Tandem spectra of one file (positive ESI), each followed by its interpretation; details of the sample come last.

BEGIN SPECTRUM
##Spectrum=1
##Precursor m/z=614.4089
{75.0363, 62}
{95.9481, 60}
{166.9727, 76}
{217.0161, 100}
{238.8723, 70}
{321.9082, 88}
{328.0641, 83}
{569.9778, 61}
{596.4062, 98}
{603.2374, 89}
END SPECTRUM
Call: Not annotated. It comes off at 252 s.

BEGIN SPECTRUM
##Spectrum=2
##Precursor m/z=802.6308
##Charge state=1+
{121.8951, 7}
{140.0887, 11}
{184.0715, 100} (C9H12O4+•)
{184.1515, 6}
{391.7095, 6}
{489.2304, 15}
{489.2756, 6}
{549.1080, 6}
{650.7471, 6}
{744.5015, 11}
END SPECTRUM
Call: PC 37:1, C45H88NO8P, [M+H]+; phosphatidylcholine by its class-specific fragments. Only the total of carbons and double bonds is known. It comes off at 386 s.

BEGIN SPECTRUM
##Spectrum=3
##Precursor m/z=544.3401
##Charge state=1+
{71.0695, 15}
{86.0994, 13}
{104.1069, 38} (C5H14NO+)
{104.1314, 6}
{124.9960, 7}
{166.0862, 6} (C9H12NO2+)
{184.0726, 100} (C5H15NO4P+)
{184.1137, 20}
{184.1533, 7}
{526.3326, 9}
END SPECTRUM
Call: Fragments are those of a lysophosphatidylcholine. Mass fits LPC 20:4, C28H50NO7P, as [M+H]+. It comes off at 89 s.

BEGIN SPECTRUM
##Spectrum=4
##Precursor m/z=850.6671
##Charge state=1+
{184.0728, 100} (C5H15NO4P+)
{184.1175, 12}
{186.0598, 9}
{188.0476, 18}
{240.8783, 14}
{486.8821, 23}
{520.7361, 8}
{688.2575, 13}
{775.4225, 13}
{850.6685, 40} (precursor)
END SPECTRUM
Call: Lipid: PC O-42:5 (C50H92NO7P, [M+H]+). It comes off at 399 s.

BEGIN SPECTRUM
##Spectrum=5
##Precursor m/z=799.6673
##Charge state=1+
{61.9039, 14}
{184.0727, 100} (C5H15NO4P+)
{184.1684, 6} (C11H22NO+)
{184.2298, 4}
{185.0786, 10}
{185.1204, 6}
{294.2202, 7} (C21H28N+)
{294.2507, 4}
{384.8955, 4}
{702.0999, 4}
END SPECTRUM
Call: sphingomyelin; SM 41:2;O2; C46H91N2O6P; [M+H]+. It comes off at 384 s.

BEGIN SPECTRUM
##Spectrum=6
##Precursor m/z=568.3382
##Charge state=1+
{65.0337, 7}
{104.1078, 26}
{129.0630, 7}
{184.0733, 100} (C5H15NO4P+)
{184.1243, 7}
{248.8290, 13}
{258.1129, 6}
{509.2535, 11}
{520.0118, 9}
{568.3318, 24} (precursor)
END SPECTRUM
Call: lysophosphatidylcholine; LPC 22:6; C30H50NO7P; [M+H]+. It comes off at 76 s.

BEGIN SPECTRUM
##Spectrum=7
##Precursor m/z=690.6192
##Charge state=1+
{95.0852, 10} (C7H11+)
{109.0956, 7}
{135.1103, 7}
{149.1280, 9}
{161.1317, 11} (C12H17+)
{175.1443, 12}
{217.2004, 7}
{233.2179, 22}
{287.2843, 13}
{369.3511, 100} (C27H45+)
END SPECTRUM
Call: [M+NH4]+ of CE 20:4, C47H76O2 (rule-based lipid annotation). The chain is known only by its carbons and double bonds. It comes off at 619 s.

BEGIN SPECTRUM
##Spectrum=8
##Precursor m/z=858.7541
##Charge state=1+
{559.4932, 17} (C33H67O6+)
{561.4865, 100} (C36H65O4+)
{562.4874, 13}
{573.4985, 17}
{587.5205, 18} (C35H71O6+)
{599.5151, 52}
{622.0186, 12}
{776.1474, 13}
{841.7500, 14} (C54H99NO5+•)
{842.7070, 13}
END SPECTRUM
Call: Best ion formula, uncertain: C54H100NO6+. It comes off at 596 s.

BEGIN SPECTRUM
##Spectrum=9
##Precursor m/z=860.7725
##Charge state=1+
{83.0874, 13}
{97.1008, 14} (C7H13+)
{133.0968, 13}
{263.2374, 31}
{561.4939, 88}
{563.5032, 100} (C36H67O4+)
{575.4951, 54}
{587.5023, 46} (C38H67O4+)
{589.4980, 19}
{601.5208, 92}
END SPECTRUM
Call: Ion formula C54H102NO6+; adduct and structure open. It comes off at 617 s.

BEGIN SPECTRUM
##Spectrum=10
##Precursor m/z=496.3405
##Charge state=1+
{60.0833, 4}
{81.0708, 3}
{86.0985, 22}
{104.1066, 81} (C5H14NO+)
{125.0032, 12}
{184.0737, 100} (C5H15NO4P+)
{184.1947, 3}
{313.2726, 4}
{478.3227, 13}
{496.3382, 11} (precursor)
END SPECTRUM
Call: Level 3: LPC 16:0 | C24H50NO7P | [M+H]+. It comes off at 92 s.

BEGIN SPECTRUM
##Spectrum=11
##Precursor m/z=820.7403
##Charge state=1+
{59.0592, 16}
{137.1261, 20}
{237.2190, 21}
{521.4569, 60} (C33H61O4+)
{523.4697, 22} (C33H63O4+)
{547.4736, 59}
{549.4846, 100} (C35H65O4+)
{549.5687, 14}
{575.5059, 34}
{603.5230, 11}
END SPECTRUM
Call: Level 3: TG 48:2 | C51H94O6 | [M+NH4]+. Sum composition; the individual chains are not resolved. It comes off at 601 s.

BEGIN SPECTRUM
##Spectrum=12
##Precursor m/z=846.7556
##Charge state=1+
{43.0545, 17} (C3H7+)
{121.0967, 11}
{547.4634, 24}
{549.4810, 82}
{550.4863, 13}
{573.4851, 100} (C37H65O4+)
{575.5023, 65} (C37H67O4+)
{601.4972, 17}
{603.5195, 9}
{829.7457, 9}
END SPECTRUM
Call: Ion C53H100NO6+, likely [M+NH4]+ of C53H96O6; structure open. It comes off at 611 s.

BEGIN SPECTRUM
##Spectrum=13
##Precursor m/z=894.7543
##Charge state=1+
{40.9607, 50}
{57.0716, 53}
{131.0797, 52}
{135.1116, 39}
{147.1112, 100}
{313.2804, 42}
{575.4982, 87}
{575.5483, 41}
{597.4819, 38}
{621.4835, 64} (C41H65O4+)
END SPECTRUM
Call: triacylglycerol; TG 54:7; C57H96O6; [M+NH4]+. It comes off at 593 s.

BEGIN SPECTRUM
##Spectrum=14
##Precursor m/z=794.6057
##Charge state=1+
{104.1046, 11}
{125.0021, 8}
{133.9888, 4}
{184.0726, 100} (C5H15NO4P+)
{184.1372, 8}
{184.1889, 4}
{185.0708, 5}
{251.7300, 4}
{554.8447, 5}
{567.1007, 3}
END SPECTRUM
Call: Lipid: PC O-38:5 (C46H84NO7P, [M+H]+). It comes off at 352 s.

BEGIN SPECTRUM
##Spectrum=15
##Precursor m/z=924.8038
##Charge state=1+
{109.1044, 14}
{233.2266, 13} (C17H29+)
{315.2624, 45}
{575.5009, 100} (C37H67O4+)
{601.5235, 29}
{625.5155, 16} (C41H69O4+)
{627.5308, 47} (C41H71O4+)
{651.5247, 68}
{907.7621, 15}
{924.8027, 14} (precursor)
END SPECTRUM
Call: Ion formula C59H106NO6+; adduct and structure open. It comes off at 620 s.

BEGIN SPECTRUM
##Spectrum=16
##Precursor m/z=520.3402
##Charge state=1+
{60.0809, 20} (C3H10N+)
{86.0945, 10}
{104.1082, 82}
{124.9907, 4}
{125.0189, 4}
{166.0607, 5}
{184.0732, 100} (C5H15NO4P+)
{258.1088, 6} (C8H21NO6P+)
{502.3195, 10}
{520.3328, 22} (precursor)
END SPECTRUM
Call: Lipid: LPC 18:2 (C26H50NO7P, [M+H]+). It comes off at 80 s.

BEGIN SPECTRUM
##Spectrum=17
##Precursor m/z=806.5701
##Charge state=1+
{184.0716, 100} (C9H12O4+•)
{184.1638, 4}
{184.1994, 3}
{185.0683, 18} (C8H11NO4+•)
{185.1089, 4}
{480.8687, 7}
{503.1916, 4}
{704.8732, 3}
{747.4750, 5}
{806.5739, 16} (precursor)
END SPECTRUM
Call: Lipid: PC 38:6 (C46H80NO8P, [M+H]+). It comes off at 282 s.

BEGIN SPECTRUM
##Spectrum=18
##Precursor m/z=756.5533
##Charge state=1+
{99.9497, 4}
{110.1494, 4}
{159.0070, 5}
{184.0727, 100} (C5H15NO4P+)
{184.1142, 21}
{253.9369, 4}
{590.5228, 4}
{612.9960, 4}
{640.1252, 4}
{660.9268, 10}
END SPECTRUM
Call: Level 3: PC 34:3 | C42H78NO8P | [M+H]+. It comes off at 281 s.

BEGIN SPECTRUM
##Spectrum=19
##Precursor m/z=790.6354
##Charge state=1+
{86.0952, 5} (C5H12N+)
{184.0721, 100} (C5H15NO4P+)
{184.1998, 2}
{185.0742, 13}
{186.0724, 3}
{245.8549, 1}
{264.9185, 1}
{407.4992, 1}
{771.6572, 1}
{790.6338, 16} (precursor)
END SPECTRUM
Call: [M+H]+ of PC 36:0, C44H88NO8P (rule-based lipid annotation). It comes off at 405 s.

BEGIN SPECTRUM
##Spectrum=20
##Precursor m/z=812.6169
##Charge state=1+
{44.0528, 5}
{64.0361, 8}
{72.0800, 6} (C4H10N+)
{86.0939, 5}
{98.9805, 7}
{124.9983, 8}
{184.0742, 100} (C12H10NO+)
{185.0745, 8}
{186.0745, 6} (C8H12NO4+)
{812.6069, 33} (precursor)
END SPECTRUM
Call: [M+H]+ of PC 38:3, C46H86NO8P (rule-based lipid annotation). It comes off at 361 s.

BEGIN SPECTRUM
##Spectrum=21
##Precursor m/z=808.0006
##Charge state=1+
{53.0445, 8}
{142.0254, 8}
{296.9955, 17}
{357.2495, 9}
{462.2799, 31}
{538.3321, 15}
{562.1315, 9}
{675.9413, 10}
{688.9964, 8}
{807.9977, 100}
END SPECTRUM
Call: No annotation. It comes off at 101 s.

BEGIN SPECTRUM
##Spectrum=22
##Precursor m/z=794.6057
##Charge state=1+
{124.9978, 14}
{184.0714, 100}
{209.9371, 5}
{330.3268, 11}
{493.8644, 6}
{509.4597, 6}
{539.8328, 6}
{579.5303, 14}
{579.5764, 6}
{736.5970, 5} (C44H83NO5P+ (C2H2O2 lost))
END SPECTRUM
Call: Lipid: PC O-38:5 (C46H84NO7P, [M+H]+). Sum composition; the individual chains are not resolved. It comes off at 330 s.

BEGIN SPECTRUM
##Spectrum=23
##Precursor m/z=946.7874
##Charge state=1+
{131.0928, 45}
{189.1628, 28} (C14H21+)
{203.1752, 37}
{265.2541, 26}
{269.2281, 24}
{287.2386, 30}
{396.9576, 21}
{625.5152, 100} (C41H69O4+)
{647.5040, 29} (C43H67O4+)
{946.7775, 20} (precursor)
END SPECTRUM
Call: triacylglycerol; TG 58:9; C61H100O6; [M+NH4]+. Only the total of carbons and double bonds is known. It comes off at 600 s.

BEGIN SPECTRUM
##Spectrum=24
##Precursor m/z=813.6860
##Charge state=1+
{59.8871, 5}
{162.1030, 5}
{184.0740, 100}
{245.9736, 4}
{248.9462, 5}
{317.7888, 4}
{341.3201, 5} (C25H41+)
{366.2936, 5}
{452.4732, 5}
{523.2566, 5}
END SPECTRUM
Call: SM 42:2;O2, C47H93N2O6P, [M+H]+; sphingomyelin by its class-specific fragments. It comes off at 428 s.

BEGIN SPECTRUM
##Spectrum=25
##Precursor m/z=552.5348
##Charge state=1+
{67.0517, 4}
{81.0791, 2}
{89.0630, 3}
{115.9398, 3}
{252.2634, 13}
{264.2696, 100}
{282.2775, 18} (C18H36NO+)
{305.1377, 2}
{496.2619, 3}
{534.5222, 5} (C35H68NO2+ (H2O lost))
END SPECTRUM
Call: Fragments are those of a ceramide. Mass fits Cer 18:1;O2/17:0, C35H69NO3, as [M+H]+. It comes off at 358 s.

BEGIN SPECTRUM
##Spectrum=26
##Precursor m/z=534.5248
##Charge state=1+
{43.0174, 3}
{67.0545, 4} (C5H7+)
{69.0712, 4}
{107.0843, 7} (C8H11+)
{252.2678, 13} (C17H34N+)
{264.2673, 100} (C18H34N+)
{265.0657, 4}
{270.2713, 5}
{282.2782, 20} (C18H36NO+)
{534.5284, 6} (precursor)
END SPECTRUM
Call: Lipid: Cer 18:1;O2/17:0 (C35H69NO3, [M+H-H2O]+). It comes off at 358 s.

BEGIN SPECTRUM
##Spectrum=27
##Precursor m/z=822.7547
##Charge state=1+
{83.0865, 4}
{95.0814, 8}
{237.2242, 6}
{239.2313, 4}
{486.6652, 5}
{523.4696, 36} (C33H63O4+)
{549.4882, 100} (C35H65O4+)
{551.4995, 26} (C35H67O4+)
{552.5054, 4}
{577.5225, 29}
END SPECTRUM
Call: [M+NH4]+ of TG 48:1, C51H96O6 (rule-based lipid annotation). It comes off at 626 s.

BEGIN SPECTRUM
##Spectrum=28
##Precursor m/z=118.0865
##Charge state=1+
{41.0264, 6}
{58.0651, 100} (C3H8N+ (C2H4O2 lost))
{63.0115, 6}
{101.8771, 5}
{118.0876, 26}
END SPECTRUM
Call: Ion formula C5H12NO2+; adduct and structure open. It comes off at 154 s.

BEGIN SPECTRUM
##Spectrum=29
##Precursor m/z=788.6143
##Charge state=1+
{86.0957, 2}
{124.0907, 3}
{184.0721, 100} (C5H15NO4P+)
{184.1969, 3}
{185.0795, 15} (C9H13O4+)
{214.9280, 2}
{495.0691, 2}
{522.3561, 2}
{676.6427, 2}
{788.6169, 12} (precursor)
END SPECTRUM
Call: PC 36:1, C44H86NO8P, [M+H]+; phosphatidylcholine by its class-specific fragments. Only the total of carbons and double bonds is known. It comes off at 366 s.

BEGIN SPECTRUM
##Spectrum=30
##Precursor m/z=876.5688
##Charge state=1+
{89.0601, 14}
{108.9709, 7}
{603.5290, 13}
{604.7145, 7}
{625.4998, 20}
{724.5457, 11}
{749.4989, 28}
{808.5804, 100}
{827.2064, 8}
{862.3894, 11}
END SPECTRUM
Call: No confident match or formula. It comes off at 342 s.

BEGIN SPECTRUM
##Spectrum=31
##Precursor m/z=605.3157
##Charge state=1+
{57.0696, 27}
{215.1442, 21}
{223.0521, 35} (C11H12O3P+)
{271.2052, 57} (C19H27O+)
{279.1145, 100} (C15H20O3P+)
{297.1197, 18}
{335.1765, 38} (C19H28O3P+)
{343.0861, 15}
{493.1880, 11}
{605.3124, 64} (precursor)
END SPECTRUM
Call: Tentative: Bis (2,4-di-tert-butylphenyl) pentaerythritol diphosphite (C33H50O6P2, [M+H]+), CC(C)(C)c1ccc(OP2OCC3(CO2)COP(Oc2ccc(C(C)(C)C)cc2C(C)(C)C)OC3)c(C(C)(C)C)c1, or a close isomer. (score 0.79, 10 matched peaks). It comes off at 315 s.

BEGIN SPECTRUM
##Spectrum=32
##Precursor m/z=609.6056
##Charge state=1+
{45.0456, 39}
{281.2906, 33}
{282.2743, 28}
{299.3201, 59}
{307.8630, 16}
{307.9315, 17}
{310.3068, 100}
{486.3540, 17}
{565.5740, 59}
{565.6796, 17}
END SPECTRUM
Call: Unknown. It comes off at 395 s.

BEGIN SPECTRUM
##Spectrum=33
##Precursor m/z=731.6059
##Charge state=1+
{56.0521, 18}
{71.0202, 16}
{75.9942, 9}
{83.0472, 23}
{172.9933, 9}
{183.8015, 12}
{184.0719, 100} (C5H15NO4P+)
{417.4360, 8}
{700.9900, 8}
{731.5970, 16} (precursor)
END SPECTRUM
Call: Lipid: SM 36:1;O2 (C41H83N2O6P, [M+H]+). It comes off at 332 s.

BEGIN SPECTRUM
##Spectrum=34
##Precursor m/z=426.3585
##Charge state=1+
{69.0725, 10}
{83.0891, 13}
{85.0289, 100} (C4H5O2+)
{85.0563, 16}
{107.0822, 4}
{144.1061, 12}
{144.1534, 5}
{191.1776, 9}
{299.7030, 9}
{426.3632, 15}
END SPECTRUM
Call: Ion formula C25H48NO4+; adduct and structure open. It comes off at 107 s.

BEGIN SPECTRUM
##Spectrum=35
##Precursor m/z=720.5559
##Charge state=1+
{45.0364, 5}
{104.1054, 12}
{124.9959, 4}
{125.0210, 3}
{184.0723, 100} (C5H15NO4P+)
{185.0660, 5}
{264.9394, 7}
{506.3673, 3}
{514.0314, 3}
{720.5554, 22} (precursor)
END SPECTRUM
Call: Fragments are those of a phosphatidylcholine. Mass fits PC 31:0, C39H78NO8P, as [M+H]+. It comes off at 308 s.

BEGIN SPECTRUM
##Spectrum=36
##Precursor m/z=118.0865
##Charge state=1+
{57.9413, 7}
{58.0644, 100} (C3H8N+ (C2H4O2 lost))
{58.9159, 7}
{73.9200, 8}
{101.9817, 7}
END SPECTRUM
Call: Ion formula C5H12NO2+; adduct and structure open. It comes off at 41 s.

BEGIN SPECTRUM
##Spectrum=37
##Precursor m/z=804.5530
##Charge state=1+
{86.0966, 8} (C5H12N+)
{146.9807, 13} (C2H5NaO4P+)
{313.2691, 3}
{599.4971, 4} (C37H68NaO4+)
{621.4825, 52}
{621.6073, 3}
{622.4780, 4}
{745.4775, 54} (C41H71NaO8P+ (C3H9N lost))
{746.4771, 4}
{804.5497, 100} (precursor)
END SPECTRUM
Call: Ion formula C44H80NNaO8P+; adduct and structure open. Likely class: Glycerophospholipids. It comes off at 294 s.

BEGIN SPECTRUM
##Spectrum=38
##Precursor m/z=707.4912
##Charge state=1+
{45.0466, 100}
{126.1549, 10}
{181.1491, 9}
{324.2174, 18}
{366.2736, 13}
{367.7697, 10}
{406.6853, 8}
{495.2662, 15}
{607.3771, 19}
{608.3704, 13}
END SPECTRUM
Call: No confident match or formula. It comes off at 573 s.

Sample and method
Organism: Rattus norvegicus
Study design: Rats were fed diets differing in starch type (control amylopectin starch, high-amylose resistant starch, whole grain waxy flour, whole grain high-amylose flour). Plasma metabolites, especially indoles and bile salts that gut microbiota may modify, were profiled by mass spectrometry.
Method: lipidomics CSH MS/MS positive
Group: pooled sample per diet group
Material: plasma
Treatment: whole grain + resistant starch
Dataset: Metabolomics Workbench ST000343 - GNPS - Modification of metabolites by gut microbiota in response to diet
Tags: Metabolomics Workbench, ST000343, Case-Control (3 groups)
Accession: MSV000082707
